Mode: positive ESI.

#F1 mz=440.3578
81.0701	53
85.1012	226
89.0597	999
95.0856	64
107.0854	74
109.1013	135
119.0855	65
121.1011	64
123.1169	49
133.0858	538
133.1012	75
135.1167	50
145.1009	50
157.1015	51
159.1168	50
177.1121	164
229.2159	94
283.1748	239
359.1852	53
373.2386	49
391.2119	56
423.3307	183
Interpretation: Ion C22H50NO7+, likely [M+NH4]+ of C22H46O7; structure open. Likely class: Organooxygen compounds. RT 622 s.
Ranked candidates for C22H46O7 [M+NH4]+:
- CCCCCCCCCCOCCOCCOCCOCCOCCOCCO (0.44)
- CC(C)CCCCCCCOCCOCCOCCOCCOCCOCCO (0.05)
- none of these (0.51)
Peak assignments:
- 423.3307: C22H47O7+
- 283.1748: C12H27O7+
- 229.2159: C14H29O2+
- 177.1121: C8H17O4+
- 159.1168: C12H15+
- 157.1015: C12H13+
- 145.1009: C11H13+
- 135.1167: C10H15+
- 133.1012: C10H13+
- 133.0858: C6H13O3+
- 123.1169: C9H15+
- 121.1011: C9H13+
- 119.0855: C9H11+
- 109.1013: C8H13+
- 107.0854: C8H11+
- 95.0856: C7H11+
- 89.0597: C4H9O2+
- 85.1012: C6H13+
- 81.0701: C6H9+

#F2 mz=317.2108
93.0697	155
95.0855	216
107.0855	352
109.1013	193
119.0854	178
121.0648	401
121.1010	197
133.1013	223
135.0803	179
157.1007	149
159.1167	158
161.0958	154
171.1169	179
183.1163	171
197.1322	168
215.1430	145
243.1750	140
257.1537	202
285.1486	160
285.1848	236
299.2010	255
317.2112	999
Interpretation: Ion formula C20H29O3+; adduct and structure open. RT 622 s.
Ranked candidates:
- Cafestol, CC12CCc3occc3C1CCC13CC(CCC12)C(O)(CO)C3 as [M+H]+ (0.16)
- COC12CC(O)C(CC3C4=C(C(C)C)C(=O)CC4(C)CCC31C)O2 as [M+H-H2O]+ (0.04)
- none of these (0.80)
Peak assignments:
- 317.2112: C20H29O3+ (precursor)
- 299.2010: C20H27O2+
- 285.1848: C19H25O2+
- 257.1537: C17H21O2+
- 243.1750: C17H23O+
- 215.1430: C15H19O+
- 197.1322: C15H17+
- 183.1163: C14H15+
- 171.1169: C13H15+
- 161.0958: C11H13O+
- 159.1167: C12H15+
- 157.1007: C12H13+
- 135.0803: C9H11O+
- 133.1013: C10H13+
- 121.1010: C9H13+
- 121.0648: C8H9O+
- 119.0854: C9H11+
- 109.1013: C8H13+
- 107.0855: C8H11+
- 95.0855: C7H11+
- 93.0697: C7H9+

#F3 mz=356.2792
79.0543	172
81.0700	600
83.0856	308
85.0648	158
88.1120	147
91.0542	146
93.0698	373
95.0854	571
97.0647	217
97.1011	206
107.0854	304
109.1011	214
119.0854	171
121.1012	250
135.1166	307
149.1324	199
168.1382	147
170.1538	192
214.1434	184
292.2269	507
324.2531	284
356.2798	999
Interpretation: Ion formula C20H38NO4+; adduct and structure open. RT 638 s.
Peak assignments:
- 356.2798: C20H38NO4+ (precursor)
- 324.2531: C19H34NO3+
- 292.2269: C18H30NO2+
- 214.1434: C11H20NO3+
- 170.1538: C10H20NO+
- 168.1382: C10H18NO+
- 149.1324: C11H17+
- 135.1166: C10H15+
- 121.1012: C9H13+
- 119.0854: C9H11+
- 109.1011: C8H13+
- 107.0854: C8H11+
- 97.1011: C7H13+
- 97.0647: C6H9O+
- 95.0854: C7H11+
- 93.0698: C7H9+
- 91.0542: C7H7+
- 88.1120: C5H14N+
- 85.0648: C5H9O+
- 83.0856: C6H11+
- 81.0700: C6H9+
- 79.0543: C6H7+

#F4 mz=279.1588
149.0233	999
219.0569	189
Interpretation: Ion C16H23O4+, likely [M+H]+ of C16H22O4; structure open. Likely class: Benzene and substituted derivatives. RT 634 s.
Ranked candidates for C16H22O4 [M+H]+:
- Dibutyl phthalate, CCCCOC(=O)c1ccccc1C(=O)OCCCC (0.26)
- Diisobutyl phthalate, CC(C)COC(=O)c1ccccc1C(=O)OCC(C)C (0.07)
- Octyl hydrogen phthalate, CCCCCCCCOC(=O)c1ccccc1C(=O)O (0.04)
- none of these (0.63)
Peak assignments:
- 149.0233: C8H5O3+

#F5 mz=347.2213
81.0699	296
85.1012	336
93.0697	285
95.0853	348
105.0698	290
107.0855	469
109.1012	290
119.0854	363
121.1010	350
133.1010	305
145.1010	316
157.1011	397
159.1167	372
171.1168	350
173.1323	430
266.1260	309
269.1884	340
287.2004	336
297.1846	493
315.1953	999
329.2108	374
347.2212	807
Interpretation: Ion formula C21H31O4+; adduct and structure open. RT 621 s.
Peak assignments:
- 347.2212: C21H31O4+ (precursor)
- 329.2108: C21H29O3+
- 315.1953: C20H27O3+
- 297.1846: C20H25O2+
- 287.2004: C19H27O2+
- 173.1323: C13H17+
- 171.1168: C13H15+
- 159.1167: C12H15+
- 157.1011: C12H13+
- 145.1010: C11H13+
- 133.1010: C10H13+
- 121.1010: C9H13+
- 119.0854: C9H11+
- 109.1012: C8H13+
- 107.0855: C8H11+
- 105.0698: C8H9+
- 95.0853: C7H11+
- 93.0697: C7H9+
- 85.1012: C6H13+
- 81.0699: C6H9+

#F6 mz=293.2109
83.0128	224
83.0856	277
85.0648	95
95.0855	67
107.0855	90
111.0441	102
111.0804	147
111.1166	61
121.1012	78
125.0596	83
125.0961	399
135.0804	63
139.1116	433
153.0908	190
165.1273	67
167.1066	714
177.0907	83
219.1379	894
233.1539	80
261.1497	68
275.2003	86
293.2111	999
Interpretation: Ion formula C18H29O3+; adduct and structure open. RT 629 s.
Peak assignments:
- 293.2111: C18H29O3+ (precursor)
- 275.2003: C18H27O2+
- 233.1539: C15H21O2+
- 219.1379: C14H19O2+
- 177.0907: C11H13O2+
- 167.1066: C10H15O2+
- 165.1273: C11H17O+
- 153.0908: C9H13O2+
- 139.1116: C9H15O+
- 135.0804: C9H11O+
- 125.0961: C8H13O+
- 125.0596: C7H9O2+
- 121.1012: C9H13+
- 111.1166: C8H15+
- 111.0804: C7H11O+
- 111.0441: C6H7O2+
- 107.0855: C8H11+
- 95.0855: C7H11+
- 85.0648: C5H9O+
- 83.0856: C6H11+
- 83.0128: C4H3O2+

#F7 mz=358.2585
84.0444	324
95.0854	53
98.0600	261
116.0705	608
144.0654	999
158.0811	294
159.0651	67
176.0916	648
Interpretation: Level 3: related to the [M+H]+ ion of aminoadipic-acid-C12:0, CCCCCCCCCCCC(=O)NC(CCCC(=O)O)C(=O)O, with +CH2 (+14.0157 Da). Formula C19H35NO5, [M+H]+. Most simply one more CH2 (methylated form or homolog), position undetermined. RT 634 s.
Peak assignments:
- 176.0916: C7H14NO4+
- 159.0651: C7H11O4+
- 158.0811: C7H12NO3+
- 144.0654: C6H10NO3+
- 116.0705: C5H10NO2+
- 98.0600: C5H8NO+
- 95.0854: C7H11+
- 84.0444: C4H6NO+

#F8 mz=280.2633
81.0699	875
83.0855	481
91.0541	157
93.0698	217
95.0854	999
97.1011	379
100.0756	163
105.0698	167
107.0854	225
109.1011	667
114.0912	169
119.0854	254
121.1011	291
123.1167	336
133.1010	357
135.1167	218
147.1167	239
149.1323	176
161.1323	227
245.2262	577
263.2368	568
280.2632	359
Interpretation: Ion formula C18H34NO+; adduct and structure open. Likely class: Fatty Acyls. RT 637 s.
Peak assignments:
- 280.2632: C18H34NO+ (precursor)
- 263.2368: C18H31O+
- 245.2262: C18H29+
- 149.1323: C11H17+
- 147.1167: C11H15+
- 135.1167: C10H15+
- 133.1010: C10H13+
- 123.1167: C9H15+
- 121.1011: C9H13+
- 119.0854: C9H11+
- 114.0912: C6H12NO+
- 109.1011: C8H13+
- 107.0854: C8H11+
- 105.0698: C8H9+
- 100.0756: C5H10NO+
- 97.1011: C7H13+
- 95.0854: C7H11+
- 93.0698: C7H9+
- 91.0541: C7H7+
- 83.0855: C6H11+
- 81.0699: C6H9+

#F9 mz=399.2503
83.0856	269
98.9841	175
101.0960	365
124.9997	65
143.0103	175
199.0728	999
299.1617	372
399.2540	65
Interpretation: C18H39O7P, seen as [M+H]+. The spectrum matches Tri(butoxyethyl)phosphate, CCCCOCCOP(=O)(OCCOCCCC)OCCOCCCC (MSI level 2). Compound class: Organic phosphoric acids and derivatives. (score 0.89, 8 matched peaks). RT 627 s.
Peak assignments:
- 399.2540: C18H40O7P+ (precursor)
- 299.1617: C12H28O6P+ (*OP(=O)(OCCOCCCC)OCCOCCCC)
- 199.0728: C6H16O5P+
- 143.0103: C2H8O5P+
- 124.9997: C2H6O4P+
- 101.0960: C6H13O+ (*CCOCCCC)
- 98.9841: H4O4P+
- 83.0856: C6H11+

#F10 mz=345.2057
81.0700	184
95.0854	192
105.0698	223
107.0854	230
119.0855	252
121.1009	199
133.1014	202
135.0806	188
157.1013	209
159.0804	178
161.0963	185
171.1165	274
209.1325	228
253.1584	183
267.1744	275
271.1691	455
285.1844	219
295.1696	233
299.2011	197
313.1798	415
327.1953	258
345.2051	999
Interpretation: Ion formula C21H29O4+; adduct and structure open. RT 622 s.
Peak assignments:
- 345.2051: C21H29O4+ (precursor)
- 327.1953: C21H27O3+
- 313.1798: C20H25O3+
- 299.2011: C20H27O2+
- 295.1696: C20H23O2+
- 285.1844: C19H25O2+
- 271.1691: C18H23O2+
- 267.1744: C19H23O+
- 253.1584: C18H21O+
- 209.1325: C16H17+
- 171.1165: C13H15+
- 161.0963: C11H13O+
- 159.0804: C11H11O+
- 157.1013: C12H13+
- 135.0806: C9H11O+
- 133.1014: C10H13+
- 121.1009: C9H13+
- 119.0855: C9H11+
- 107.0854: C8H11+
- 105.0698: C8H9+
- 95.0854: C7H11+
- 81.0700: C6H9+

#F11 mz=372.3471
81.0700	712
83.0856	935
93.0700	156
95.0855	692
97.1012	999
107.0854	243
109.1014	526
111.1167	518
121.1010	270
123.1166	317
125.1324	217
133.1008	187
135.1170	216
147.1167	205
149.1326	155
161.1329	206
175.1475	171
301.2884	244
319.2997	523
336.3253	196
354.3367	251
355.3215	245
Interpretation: Ion formula C22H46NO3+; adduct and structure open. RT 632 s.
Peak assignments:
- 355.3215: C22H43O3+
- 354.3367: C22H44NO2+
- 336.3253: C22H42NO+
- 319.2997: C22H39O+
- 301.2884: C22H37+
- 175.1475: C13H19+
- 161.1329: C12H17+
- 149.1326: C11H17+
- 147.1167: C11H15+
- 135.1170: C10H15+
- 133.1008: C10H13+
- 125.1324: C9H17+
- 123.1166: C9H15+
- 121.1010: C9H13+
- 111.1167: C8H15+
- 109.1014: C8H13+
- 107.0854: C8H11+
- 97.1012: C7H13+
- 95.0855: C7H11+
- 93.0700: C7H9+
- 83.0856: C6H11+
- 81.0700: C6H9+

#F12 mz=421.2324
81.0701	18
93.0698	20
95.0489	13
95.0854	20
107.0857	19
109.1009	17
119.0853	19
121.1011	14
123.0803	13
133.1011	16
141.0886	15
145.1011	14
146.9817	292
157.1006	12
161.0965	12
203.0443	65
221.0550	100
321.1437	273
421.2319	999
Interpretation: Ion C18H39NaO7P+, likely [M+Na]+ of C18H39O7P; structure open. Likely class: Organic phosphoric acids and derivatives. RT 627 s.
Ranked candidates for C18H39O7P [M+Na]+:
- Tri(butoxyethyl)phosphate, CCCCOCCOP(=O)(OCCOCCCC)OCCOCCCC (0.16)
- none of these (0.84)
Peak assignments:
- 421.2319: C18H39NaO7P+ (precursor)
- 321.1437: C12H27NaO6P+
- 221.0550: C6H15NaO5P+
- 203.0443: C6H13NaO4P+
- 161.0965: C11H13O+
- 157.1006: C12H13+
- 146.9817: C2H5NaO4P+
- 145.1011: C11H13+
- 141.0886: C6H14NaO2+
- 133.1011: C10H13+
- 123.0803: C8H11O+
- 121.1011: C9H13+
- 119.0853: C9H11+
- 109.1009: C8H13+
- 107.0857: C8H11+
- 95.0854: C7H11+
- 95.0489: C6H7O+
- 93.0698: C7H9+
- 81.0701: C6H9+

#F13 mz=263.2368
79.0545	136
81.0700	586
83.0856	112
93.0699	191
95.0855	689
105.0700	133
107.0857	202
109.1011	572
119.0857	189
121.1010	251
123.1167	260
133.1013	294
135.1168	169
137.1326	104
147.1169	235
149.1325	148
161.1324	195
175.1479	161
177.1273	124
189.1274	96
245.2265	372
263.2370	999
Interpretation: Ion formula C18H31O+; adduct and structure open. Likely class: Fatty Acyls. RT 640 s.
Peak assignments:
- 263.2370: C18H31O+ (precursor)
- 245.2265: C18H29+
- 177.1273: C12H17O+
- 175.1479: C13H19+
- 161.1324: C12H17+
- 149.1325: C11H17+
- 147.1169: C11H15+
- 137.1326: C10H17+
- 135.1168: C10H15+
- 133.1013: C10H13+
- 123.1167: C9H15+
- 121.1010: C9H13+
- 119.0857: C9H11+
- 109.1011: C8H13+
- 107.0857: C8H11+
- 105.0700: C8H9+
- 95.0855: C7H11+
- 93.0699: C7H9+
- 83.0856: C6H11+
- 81.0700: C6H9+
- 79.0545: C6H7+

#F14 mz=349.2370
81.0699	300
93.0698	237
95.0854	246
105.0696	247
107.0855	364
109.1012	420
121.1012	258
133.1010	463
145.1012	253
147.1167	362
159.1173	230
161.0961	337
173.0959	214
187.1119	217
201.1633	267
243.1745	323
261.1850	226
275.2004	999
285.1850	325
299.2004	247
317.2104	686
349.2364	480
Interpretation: Ion formula C21H33O4+; adduct and structure open. RT 628 s.
Peak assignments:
- 349.2364: C21H33O4+ (precursor)
- 317.2104: C20H29O3+
- 299.2004: C20H27O2+
- 285.1850: C19H25O2+
- 275.2004: C18H27O2+
- 261.1850: C17H25O2+
- 243.1745: C17H23O+
- 201.1633: C15H21+
- 187.1119: C13H15O+
- 173.0959: C12H13O+
- 161.0961: C11H13O+
- 159.1173: C12H15+
- 147.1167: C11H15+
- 145.1012: C11H13+
- 133.1010: C10H13+
- 121.1012: C9H13+
- 109.1012: C8H13+
- 107.0855: C8H11+
- 105.0696: C8H9+
- 95.0854: C7H11+
- 93.0698: C7H9+
- 81.0699: C6H9+

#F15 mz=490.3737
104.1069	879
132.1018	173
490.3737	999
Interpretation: Ion formula C26H52NO7+; adduct and structure open. RT 630 s.
Peak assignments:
- 490.3737: C26H52NO7+ (precursor)
- 132.1018: C6H14NO2+
- 104.1069: C5H14NO+

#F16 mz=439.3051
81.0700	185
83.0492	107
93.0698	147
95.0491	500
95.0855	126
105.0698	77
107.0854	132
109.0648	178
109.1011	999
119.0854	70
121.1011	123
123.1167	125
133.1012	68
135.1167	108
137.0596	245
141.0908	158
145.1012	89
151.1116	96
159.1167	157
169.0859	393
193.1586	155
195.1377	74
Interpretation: Ion formula C25H43O6+; adduct and structure open. RT 618 s.
Peak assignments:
- 195.1377: C12H19O2+
- 193.1586: C13H21O+
- 169.0859: C9H13O3+
- 159.1167: C12H15+
- 151.1116: C10H15O+
- 145.1012: C11H13+
- 141.0908: C8H13O2+
- 137.0596: C8H9O2+
- 135.1167: C10H15+
- 133.1012: C10H13+
- 123.1167: C9H15+
- 121.1011: C9H13+
- 119.0854: C9H11+
- 109.1011: C8H13+
- 109.0648: C7H9O+
- 107.0854: C8H11+
- 105.0698: C8H9+
- 95.0855: C7H11+
- 95.0491: C6H7O+
- 93.0698: C7H9+
- 83.0492: C5H7O+
- 81.0700: C6H9+

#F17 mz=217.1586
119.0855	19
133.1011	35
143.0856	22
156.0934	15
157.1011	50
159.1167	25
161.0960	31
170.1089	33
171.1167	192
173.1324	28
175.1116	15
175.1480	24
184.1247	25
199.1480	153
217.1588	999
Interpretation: Ion formula C15H21O+; adduct and structure open. RT 639 s.
Peak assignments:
- 217.1588: C15H21O+ (precursor)
- 199.1480: C15H19+
- 184.1247: C14H16+•
- 175.1480: C13H19+
- 175.1116: C12H15O+
- 173.1324: C13H17+
- 171.1167: C13H15+
- 170.1089: C13H14+•
- 161.0960: C11H13O+
- 159.1167: C12H15+
- 157.1011: C12H13+
- 143.0856: C11H11+
- 133.1011: C10H13+
- 119.0855: C9H11+

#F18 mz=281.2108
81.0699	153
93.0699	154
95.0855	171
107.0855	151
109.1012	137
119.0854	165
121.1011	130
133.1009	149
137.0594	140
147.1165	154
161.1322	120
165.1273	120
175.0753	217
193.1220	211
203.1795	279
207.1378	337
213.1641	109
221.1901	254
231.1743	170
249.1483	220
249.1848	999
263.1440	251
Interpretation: Ion formula C17H29O3+; adduct and structure open. RT 621 s.
Peak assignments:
- 249.1848: C16H25O2+
- 231.1743: C16H23O+
- 221.1901: C15H25O+
- 213.1641: C16H21+
- 207.1378: C13H19O2+
- 203.1795: C15H23+
- 193.1220: C12H17O2+
- 165.1273: C11H17O+
- 161.1322: C12H17+
- 147.1165: C11H15+
- 137.0594: C8H9O2+
- 133.1009: C10H13+
- 121.1011: C9H13+
- 119.0854: C9H11+
- 109.1012: C8H13+
- 107.0855: C8H11+
- 95.0855: C7H11+
- 93.0699: C7H9+
- 81.0699: C6H9+

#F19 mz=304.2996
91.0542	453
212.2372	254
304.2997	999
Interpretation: Benzododecinium, CCCCCCCCCCCC[N+](C)(C)Cc1ccccc1 or a close isomer (C21H38N, [M]+). Likely class: Benzene and substituted derivatives. RT 619 s.
Ranked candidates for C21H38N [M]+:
- Benzododecinium, CCCCCCCCCCCC[N+](C)(C)Cc1ccccc1 (0.97)
- none of these (0.03)
Peak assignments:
- 304.2997: C21H38N+ (precursor)
- 212.2372: C14H30N+
- 91.0542: C7H7+

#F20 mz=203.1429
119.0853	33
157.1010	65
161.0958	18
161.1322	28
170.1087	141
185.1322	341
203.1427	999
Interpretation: Ion formula C14H19O+; adduct and structure open. RT 623 s.
Peak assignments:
- 203.1427: C14H19O+ (precursor)
- 185.1322: C14H17+
- 170.1087: C13H14+•
- 161.1322: C12H17+
- 161.0958: C11H13O+
- 157.1010: C12H13+
- 119.0853: C9H11+

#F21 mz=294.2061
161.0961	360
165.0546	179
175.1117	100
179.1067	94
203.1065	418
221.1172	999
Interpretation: Ion formula C17H28NO3+; adduct and structure open. Likely class: Benzene and substituted derivatives. RT 624 s.
Peak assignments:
- 221.1172: C13H17O3+
- 179.1067: C11H15O2+
- 175.1117: C12H15O+
- 165.0546: C9H9O3+
- 161.0961: C11H13O+

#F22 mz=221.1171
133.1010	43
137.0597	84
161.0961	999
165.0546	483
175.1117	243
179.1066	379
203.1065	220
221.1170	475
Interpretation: Ion formula C13H17O3+; adduct and structure open. RT 623 s.
Peak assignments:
- 221.1170: C13H17O3+ (precursor)
- 203.1065: C13H15O2+
- 179.1066: C11H15O2+
- 175.1117: C12H15O+
- 165.0546: C9H9O3+
- 161.0961: C11H13O+
- 137.0597: C8H9O2+
- 133.1010: C10H13+

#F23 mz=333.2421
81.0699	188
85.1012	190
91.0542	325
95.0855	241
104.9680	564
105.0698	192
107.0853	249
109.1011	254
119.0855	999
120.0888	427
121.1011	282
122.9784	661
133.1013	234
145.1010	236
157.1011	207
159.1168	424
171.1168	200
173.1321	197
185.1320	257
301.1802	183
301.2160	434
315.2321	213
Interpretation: Ion formula C21H33O3+; adduct and structure open. RT 636 s.
Peak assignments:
- 315.2321: C21H31O2+
- 301.2160: C20H29O2+
- 185.1320: C14H17+
- 173.1321: C13H17+
- 171.1168: C13H15+
- 159.1168: C12H15+
- 157.1011: C12H13+
- 145.1010: C11H13+
- 133.1013: C10H13+
- 121.1011: C9H13+
- 119.0855: C9H11+
- 109.1011: C8H13+
- 107.0853: C8H11+
- 105.0698: C8H9+
- 95.0855: C7H11+
- 91.0542: C7H7+
- 85.1012: C6H13+
- 81.0699: C6H9+

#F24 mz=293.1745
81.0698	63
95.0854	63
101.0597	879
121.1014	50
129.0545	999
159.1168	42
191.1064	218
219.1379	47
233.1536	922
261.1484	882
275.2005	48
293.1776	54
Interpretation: Ion C17H25O4+, likely [M+H]+ of C17H24O4; structure open. RT 639 s.
Ranked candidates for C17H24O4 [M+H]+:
- COC(=O)CCCC(=O)c1cc(C(C)C)c(OC)cc1C (0.11)
- methyl 5-(4-ethoxy-2,3,6-trimethylphenyl)-5-oxopentanoate, CCOc1cc(C)c(C(=O)CCCC(=O)OC)c(C)c1C (0.06)
- none of these (0.83)
Peak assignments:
- 293.1776: C17H25O4+ (precursor)
- 261.1484: C16H21O3+
- 233.1536: C15H21O2+
- 219.1379: C14H19O2+
- 191.1064: C12H15O2+
- 159.1168: C12H15+
- 129.0545: C6H9O3+
- 121.1014: C9H13+
- 101.0597: C5H9O2+
- 95.0854: C7H11+
- 81.0698: C6H9+

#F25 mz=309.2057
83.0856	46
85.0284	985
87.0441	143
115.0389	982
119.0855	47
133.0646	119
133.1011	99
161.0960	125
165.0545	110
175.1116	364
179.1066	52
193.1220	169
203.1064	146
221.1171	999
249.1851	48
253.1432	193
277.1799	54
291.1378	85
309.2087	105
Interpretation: Ion C18H29O4+, likely [M+H]+ of C18H28O4; structure open. RT 619 s.
Peak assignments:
- 309.2087: C18H29O4+ (precursor)
- 277.1799: C17H25O3+
- 253.1432: C14H21O4+
- 249.1851: C16H25O2+
- 221.1171: C13H17O3+
- 193.1220: C12H17O2+
- 179.1066: C11H15O2+
- 175.1116: C12H15O+
- 165.0545: C9H9O3+
- 161.0960: C11H13O+
- 133.1011: C10H13+
- 133.0646: C9H9O+
- 119.0855: C9H11+
- 115.0389: C5H7O3+
- 87.0441: C4H7O2+
- 85.0284: C4H5O2+
- 83.0856: C6H11+

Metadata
Source given for the study: environmental samples
Mass spectrometer: Q Exactive
Method: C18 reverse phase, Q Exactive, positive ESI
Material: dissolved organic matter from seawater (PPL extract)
Extract: solid phase extraction (PPL), methanol
Study: Lab ETNP 2017 and 2018
Accession: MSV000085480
